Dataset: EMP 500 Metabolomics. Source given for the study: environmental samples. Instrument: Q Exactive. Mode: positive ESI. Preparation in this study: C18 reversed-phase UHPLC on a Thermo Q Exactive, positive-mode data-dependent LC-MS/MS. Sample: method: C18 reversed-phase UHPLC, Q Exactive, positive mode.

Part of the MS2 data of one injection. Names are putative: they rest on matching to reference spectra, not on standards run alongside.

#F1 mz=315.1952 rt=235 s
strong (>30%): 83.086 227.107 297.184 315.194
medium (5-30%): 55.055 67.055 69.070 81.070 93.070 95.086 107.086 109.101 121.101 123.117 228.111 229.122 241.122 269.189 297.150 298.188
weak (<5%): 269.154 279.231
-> The ion is C20H27O3+.
Peak formulas, by exact mass: m/z 55.055 C4H7+; m/z 67.055 C5H7+; m/z 69.070 C5H9+; m/z 81.070 C6H9+; m/z 83.086 C6H11+; m/z 93.070 C7H9+; m/z 95.086 C7H11+; m/z 107.086 C8H11+; m/z 109.101 C8H13+; m/z 121.101 C9H13+; m/z 123.117 C9H15+; m/z 227.107 C15H15O2+ loss of C5H12O; m/z 229.122 C15H17O2+ loss of C5H10O; m/z 241.122 C16H17O2+ loss of C4H10O; m/z 269.154 C18H21O2+ loss of C2H6O; m/z 269.189 C19H25O+ loss of CH2O2; m/z 297.184 C20H25O2+ loss of H2O; m/z 315.194 C20H27O3+ (precursor)

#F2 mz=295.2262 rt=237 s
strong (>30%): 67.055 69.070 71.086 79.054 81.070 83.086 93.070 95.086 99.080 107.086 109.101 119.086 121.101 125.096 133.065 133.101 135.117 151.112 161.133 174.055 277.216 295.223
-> [M+H]+ of C18H30O3. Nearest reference: FA 18:3;O; the fit is partial. Only the carbons, unsaturation and extra oxygens of the chain are known. Class: fatty acid.
Peak formulas, by exact mass: m/z 67.055 C5H7+; m/z 69.070 C5H9+; m/z 71.086 C5H11+; m/z 79.054 C6H7+; m/z 81.070 C6H9+; m/z 83.086 C6H11+; m/z 93.070 C7H9+; m/z 95.086 C7H11+; m/z 99.080 C6H11O+; m/z 107.086 C8H11+; m/z 109.101 C8H13+; m/z 119.086 C9H11+; m/z 121.101 C9H13+; m/z 125.096 C8H13O+; m/z 133.101 C10H13+; m/z 135.117 C10H15+; m/z 151.112 C10H15O+; m/z 161.133 C12H17+; m/z 277.216 C18H29O2+ loss of H2O

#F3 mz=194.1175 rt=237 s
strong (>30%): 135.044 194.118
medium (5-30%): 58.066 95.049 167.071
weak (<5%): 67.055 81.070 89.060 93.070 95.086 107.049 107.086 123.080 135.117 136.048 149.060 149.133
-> The ion is C11H16NO2+.
Peak formulas, by exact mass: m/z 58.066 C3H8N+; m/z 67.055 C5H7+; m/z 81.070 C6H9+; m/z 95.049 C6H7O+ loss of C5H9NO; m/z 95.086 C7H11+ loss of C4H5NO2; m/z 107.049 C7H7O+ loss of C4H9NO; m/z 135.044 C8H7O2+ loss of C3H9N; m/z 194.118 C11H16NO2+ (precursor)

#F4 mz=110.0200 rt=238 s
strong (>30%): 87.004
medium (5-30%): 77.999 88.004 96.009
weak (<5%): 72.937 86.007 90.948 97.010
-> No confident match or formula.

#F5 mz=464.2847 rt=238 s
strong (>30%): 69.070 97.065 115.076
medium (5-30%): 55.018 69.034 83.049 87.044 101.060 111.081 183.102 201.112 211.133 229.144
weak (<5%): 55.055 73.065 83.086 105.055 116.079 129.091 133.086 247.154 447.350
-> Ion C22H42NO9+, likely [M+NH4]+ of C22H38O9; structure open.
Peak formulas, by exact mass: m/z 55.018 C3H3O+; m/z 69.034 C4H5O+; m/z 69.070 C5H9+; m/z 83.049 C5H7O+; m/z 87.044 C4H7O2+; m/z 97.065 C6H9O+; m/z 101.060 C5H9O2+; m/z 105.055 C4H9O3+; m/z 111.081 C7H11O+; m/z 115.076 C6H11O2+; m/z 129.091 C7H13O2+; m/z 183.102 C10H15O3+; m/z 201.112 C10H17O4+; m/z 211.133 C12H19O3+; m/z 229.144 C12H21O4+

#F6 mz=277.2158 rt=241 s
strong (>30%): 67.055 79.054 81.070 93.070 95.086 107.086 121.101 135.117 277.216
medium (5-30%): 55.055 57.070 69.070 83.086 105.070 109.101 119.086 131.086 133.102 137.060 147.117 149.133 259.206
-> The ion is C18H29O2+. Likely class: Fatty Acyls.
Peak formulas, by exact mass: m/z 55.055 C4H7+; m/z 57.070 C4H9+; m/z 67.055 C5H7+; m/z 69.070 C5H9+; m/z 79.054 C6H7+; m/z 81.070 C6H9+; m/z 83.086 C6H11+; m/z 93.070 C7H9+; m/z 95.086 C7H11+; m/z 105.070 C8H9+; m/z 107.086 C8H11+; m/z 109.101 C8H13+; m/z 119.086 C9H11+; m/z 121.101 C9H13+; m/z 131.086 C10H11+; m/z 133.102 C10H13+; m/z 135.117 C10H15+; m/z 137.060 C8H9O2+; m/z 147.117 C11H15+; m/z 149.133 C11H17+; m/z 259.206 C18H27O+ loss of H2O; m/z 277.216 C18H29O2+ (precursor)

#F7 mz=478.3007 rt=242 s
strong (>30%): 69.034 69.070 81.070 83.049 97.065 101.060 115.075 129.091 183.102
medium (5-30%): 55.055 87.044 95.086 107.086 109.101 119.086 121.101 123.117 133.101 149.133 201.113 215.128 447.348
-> Ion C23H44NO9+, likely [M+NH4]+ of C23H40O9; structure open.
Peak formulas, by exact mass: m/z 55.055 C4H7+; m/z 69.034 C4H5O+; m/z 69.070 C5H9+; m/z 81.070 C6H9+; m/z 83.049 C5H7O+; m/z 87.044 C4H7O2+; m/z 95.086 C7H11+; m/z 97.065 C6H9O+; m/z 101.060 C5H9O2+; m/z 107.086 C8H11+; m/z 109.101 C8H13+; m/z 115.075 C6H11O2+; m/z 119.086 C9H11+; m/z 121.101 C9H13+; m/z 123.117 C9H15+; m/z 129.091 C7H13O2+; m/z 133.101 C10H13+; m/z 149.133 C11H17+; m/z 183.102 C10H15O3+; m/z 201.113 C10H17O4+; m/z 215.128 C11H19O4+

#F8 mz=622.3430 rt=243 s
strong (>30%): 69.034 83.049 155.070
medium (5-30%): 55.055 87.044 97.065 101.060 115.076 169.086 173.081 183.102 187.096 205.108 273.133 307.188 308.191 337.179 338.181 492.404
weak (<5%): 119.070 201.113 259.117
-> Ion C29H52NO13+, likely [M+NH4]+ of C29H48O13; structure open. Likely class: Carboxylic acids and derivatives.
Peak formulas, by exact mass: m/z 55.055 C4H7+; m/z 69.034 C4H5O+; m/z 83.049 C5H7O+; m/z 87.044 C4H7O2+; m/z 97.065 C6H9O+; m/z 101.060 C5H9O2+; m/z 115.076 C6H11O2+; m/z 155.070 C8H11O3+; m/z 169.086 C9H13O3+; m/z 173.081 C8H13O4+; m/z 183.102 C10H15O3+; m/z 187.096 C9H15O4+; m/z 201.113 C10H17O4+; m/z 205.108 C9H17O5+; m/z 273.133 C13H21O6+; m/z 337.179 C22H25O3+

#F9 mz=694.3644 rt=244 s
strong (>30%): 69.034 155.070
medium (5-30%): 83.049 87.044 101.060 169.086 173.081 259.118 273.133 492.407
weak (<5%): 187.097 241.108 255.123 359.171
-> Ion C32H56NO15+, likely [M+NH4]+ of C32H52O15; structure open. Likely class: Carboxylic acids and derivatives.
Peak formulas, by exact mass: m/z 69.034 C4H5O+; m/z 83.049 C5H7O+; m/z 87.044 C4H7O2+; m/z 101.060 C5H9O2+; m/z 155.070 C8H11O3+; m/z 169.086 C9H13O3+; m/z 173.081 C8H13O4+; m/z 187.097 C9H15O4+; m/z 241.108 C12H17O5+; m/z 259.118 C12H19O6+; m/z 273.133 C13H21O6+

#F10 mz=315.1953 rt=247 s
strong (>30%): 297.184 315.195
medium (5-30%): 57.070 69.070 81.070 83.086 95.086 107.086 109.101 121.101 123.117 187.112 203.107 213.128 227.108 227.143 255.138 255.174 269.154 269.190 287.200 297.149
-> The ion is C20H27O3+.
Peak formulas, by exact mass: m/z 57.070 C4H9+; m/z 69.070 C5H9+; m/z 81.070 C6H9+; m/z 83.086 C6H11+; m/z 95.086 C7H11+; m/z 107.086 C8H11+; m/z 109.101 C8H13+; m/z 121.101 C9H13+; m/z 123.117 C9H15+; m/z 187.112 C13H15O+; m/z 203.107 C13H15O2+; m/z 213.128 C15H17O+; m/z 227.108 C15H15O2+ loss of C5H12O; m/z 227.143 C16H19O+ loss of C4H8O2; m/z 255.138 C17H19O2+ loss of C3H8O; m/z 255.174 C18H23O+ loss of C2H4O2; m/z 269.154 C18H21O2+ loss of C2H6O; m/z 269.190 C19H25O+ loss of CH2O2; m/z 287.200 C19H27O2+ loss of CO; m/z 297.184 C20H25O2+ loss of H2O; m/z 315.195 C20H27O3+ (precursor)

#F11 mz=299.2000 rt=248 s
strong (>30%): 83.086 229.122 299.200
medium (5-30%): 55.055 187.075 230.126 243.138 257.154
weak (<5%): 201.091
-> The ion is C20H27O2+.
Peak formulas, by exact mass: m/z 55.055 C4H7+; m/z 83.086 C6H11+; m/z 187.075 C12H11O2+; m/z 229.122 C15H17O2+ loss of C5H10; m/z 243.138 C16H19O2+ loss of C4H8; m/z 257.154 C17H21O2+ loss of C3H6; m/z 299.200 C20H27O2+ (precursor)

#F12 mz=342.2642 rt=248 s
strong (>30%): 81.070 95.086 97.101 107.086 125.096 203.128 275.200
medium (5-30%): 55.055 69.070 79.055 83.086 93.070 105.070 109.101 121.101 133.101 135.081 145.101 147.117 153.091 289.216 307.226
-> Ion C19H36NO4+, likely [M+NH4]+ of C19H32O4; structure open.
Peak formulas, by exact mass: m/z 55.055 C4H7+; m/z 69.070 C5H9+; m/z 79.055 C6H7+; m/z 81.070 C6H9+; m/z 83.086 C6H11+; m/z 93.070 C7H9+; m/z 95.086 C7H11+; m/z 97.101 C7H13+; m/z 105.070 C8H9+; m/z 107.086 C8H11+; m/z 109.101 C8H13+; m/z 121.101 C9H13+; m/z 125.096 C8H13O+; m/z 133.101 C10H13+; m/z 135.081 C9H11O+; m/z 145.101 C11H13+; m/z 147.117 C11H15+; m/z 153.091 C9H13O2+; m/z 203.128 C10H19O4+; m/z 275.200 C18H27O2+ loss of CH9NO2; m/z 289.216 C19H29O2+ loss of 2 H2O + NH3; m/z 307.226 C19H31O3+ loss of H2O + NH3
